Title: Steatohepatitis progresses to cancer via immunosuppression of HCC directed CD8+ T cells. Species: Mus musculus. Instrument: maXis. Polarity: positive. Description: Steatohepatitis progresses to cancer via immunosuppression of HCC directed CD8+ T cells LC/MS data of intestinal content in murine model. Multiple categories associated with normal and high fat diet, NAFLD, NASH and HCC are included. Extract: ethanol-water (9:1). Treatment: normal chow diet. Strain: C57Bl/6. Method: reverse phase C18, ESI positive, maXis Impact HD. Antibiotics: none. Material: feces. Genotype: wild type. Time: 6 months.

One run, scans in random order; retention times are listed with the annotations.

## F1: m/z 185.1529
(74.9365 4)
(83.0478 4)
(83.0871 20)
(97.0667 7)
(98.9774 7)
(107.0867 10)
(109.1017 5) <C8H13+>
(111.0785 8)
(119.0151 9)
(125.0954 5) <C8H13O+>
(130.0963 4)
(138.0253 5)
(143.0325 5)
(145.0114 6)
(149.1325 32) <C11H17+>
(150.1196 7)
(153.0676 8)
(159.0083 6)
(163.9460 4)
(164.0283 8)
(166.0711 7)
(167.0355 5)
(167.1420 100) <C11H19O+>
(168.1371 10)
(169.1195 5)
(180.0220 8)
(181.0091 5)
(185.1525 39) <precursor>
Identity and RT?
Likely formula C11H20O2 ([M+H]+, ion C11H21O2+). Elutes at 4.9 min.
Structure candidates for C11H20O2 [M+H]+, most likely first: 0.25 CCCCCCC1(C)CCC(=O)O1; 0.18 delta-Undecalactone, CCCCCCC1CCCC(=O)O1; 0.09 9-Methyldecano-4-lactone, CC(C)CCCCC1CCC(=O)O1; 0.48 something else

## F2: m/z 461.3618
(95.0863 13) <C7H11+>
(133.1016 25) <C10H13+>
(147.1175 9) <C11H15+>
(149.1339 12)
(159.1159 17) <C12H15+>
(161.1317 11) <C12H17+>
(163.1467 10)
(171.1151 10)
(173.1309 13)
(175.1510 12)
(177.1628 57) <C13H21+>
(187.1457 11)
(189.1607 20)
(193.1614 17)
(201.1639 12) <C15H21+>
(203.1753 11)
(213.1606 8)
(217.1580 17) <C15H21O+>
(231.1731 8) <C16H23O+>
(367.2984 39) <C26H39O+>
(407.3311 35) <C29H43O+>
(408.3399 16) <C29H44O+•>
(425.3414 63) <C29H45O2+>
(426.3445 14)
(443.3491 100) <C29H47O3+>
(444.3529 23)
(459.2990 8)
(461.3593 12) <precursor>
Annotation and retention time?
Composition C29H49O4+; not identified further. Elutes at 7.2 min.

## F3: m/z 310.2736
(81.0711 16)
(83.0866 3)
(86.0606 11) <C4H8NO+>
(95.0867 12)
(97.1031 3)
(109.1025 6)
(114.0929 2)
(119.0861 3)
(123.1158 6) <C9H15+>
(131.0821 3)
(133.1017 4) <C10H13+>
(135.1161 2)
(145.1022 4)
(147.1161 3)
(159.1152 5)
(165.1249 3)
(173.1320 3)
(179.1774 9)
(180.1794 3)
(219.2150 3)
(257.2256 9) <C19H29+>
(258.2316 3)
(262.2516 4)
(274.2537 8) <C19H32N+>
(275.2365 3)
(292.2623 100) <C19H34NO+>
(293.2659 25)
(310.2744 48) <precursor>
Which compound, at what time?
Composition C19H36NO2+; not identified further. Elutes at 6.6 min.

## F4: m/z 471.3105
(95.0854 44) <C7H11+>
(131.0860 38) <C10H11+>
(133.1013 33) <C10H13+>
(145.1018 25) <C11H13+>
(147.1150 38)
(159.1180 54)
(161.1307 31)
(163.1471 36) <C12H19+>
(173.1348 39)
(175.1470 37) <C13H19+>
(187.1466 59)
(188.1574 25)
(199.1461 28)
(201.1643 33) <C15H21+>
(203.1787 25) <C15H23+>
(205.1557 33)
(211.1421 26)
(245.1552 31)
(327.2341 27)
(407.2908 27)
(425.3039 100) <C28H41O3+>
(429.2631 67) <C26H37O5+>
(430.2593 42)
(441.3008 31) <C28H41O4+>
(453.3008 87) <C29H41O4+>
(469.2825 29)
(469.3273 33)
(471.3125 57) <precursor>
Identity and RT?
Composition C29H43O5+; not identified further. Elutes at 5.2 min.

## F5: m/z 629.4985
(95.0859 16) <C7H11+>
(109.1001 9) <C8H13+>
(123.1188 6)
(135.1184 4)
(159.1155 5)
(159.1318 4)
(161.1336 5)
(165.1263 4)
(173.1085 5)
(223.1673 5)
(243.2087 8)
(261.2210 23) <C18H29O+>
(262.2224 8)
(279.2311 100) <C18H31O2+>
(280.2335 25)
(297.2425 97) <C18H33O3+>
(298.2447 15)
(315.2527 55) <C18H35O4+>
(316.2827 26)
(317.2856 7)
(333.2713 8)
(353.1986 4)
(593.4788 8) <C36H65O6+>
(594.4777 5)
(611.4881 100) <C36H67O7+>
(612.4906 30)
(613.4965 6)
(629.4970 20) <precursor>
Identity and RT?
Composition C36H69O8+; not identified further. Elutes at 6.2 min.

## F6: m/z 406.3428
(154.8350 1)
(268.2941 1)
(331.3097 1)
(333.3256 33) <C22H41N2+>
(334.3269 5)
(335.3309 1)
(345.3228 1)
(346.3290 1)
(360.3364 13) <C23H42N3+>
(361.3394 2)
(362.3500 9)
(363.3524 1)
(371.3041 1)
(389.3201 1)
(406.3427 100) <precursor>
Annotation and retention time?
Likely formula C24H43N3O2 ([M+H]+, ion C24H44N3O2+). Likely class: Carboxylic acids and derivatives. Elutes at 7.0 min.

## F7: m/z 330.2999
(75.0439 1) <C3H7O2+>
(75.0645 5)
(81.0709 3)
(88.0777 1)
(95.0876 4)
(123.1194 2)
(130.0859 3) <C6H12NO2+>
(138.9346 1)
(211.1160 1)
(218.1636 1)
(219.2073 1)
(240.0963 2)
(252.2717 1)
(254.2838 2) <C17H36N+>
(264.2670 3) <C18H34N+>
(265.2561 3)
(270.2768 3)
(271.2919 1)
(282.2791 15) <C18H36NO+>
(288.1757 1)
(289.1464 2)
(293.8651 1)
(294.2834 4)
(297.1859 1)
(300.2901 7) <C18H38NO2+>
(312.2887 6) <C19H38NO2+>
(315.2365 1)
(330.3003 100) <precursor>
Which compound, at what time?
Composition C19H40NO3+; not identified further. Elutes at 7.2 min.

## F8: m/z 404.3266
(95.0608 1) <C5H7N2+>
(121.0781 1)
(122.0739 1)
(147.1172 1) <C11H15+>
(149.1071 1)
(157.1028 1)
(173.1339 1)
(235.0800 1)
(278.2817 1)
(300.1748 1)
(324.1841 1)
(325.2561 1)
(331.3105 18) <C22H39N2+>
(332.3162 2)
(333.3197 1)
(343.3131 1)
(358.2752 1) <C23H36NO2+>
(358.3192 8) <C23H40N3+>
(359.3284 2) <C23H41N3+•>
(360.3374 5) <C23H42N3+>
(361.3373 2)
(371.2472 1)
(376.7907 1)
(380.6905 1)
(387.2115 1)
(389.8104 1)
(402.3089 2)
(404.3273 100) <precursor>
Annotation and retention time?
Likely formula C24H41N3O2 ([M+H]+, ion C24H42N3O2+). Elutes at 6.5 min.
Structure candidates for C24H41N3O2 [M+H]+, most likely first: 0.20 CCCCCCCCC=CCCCCCCCC1NC(C(=O)O)Cc2[nH]cnc21 (in silico); 0.80 something else
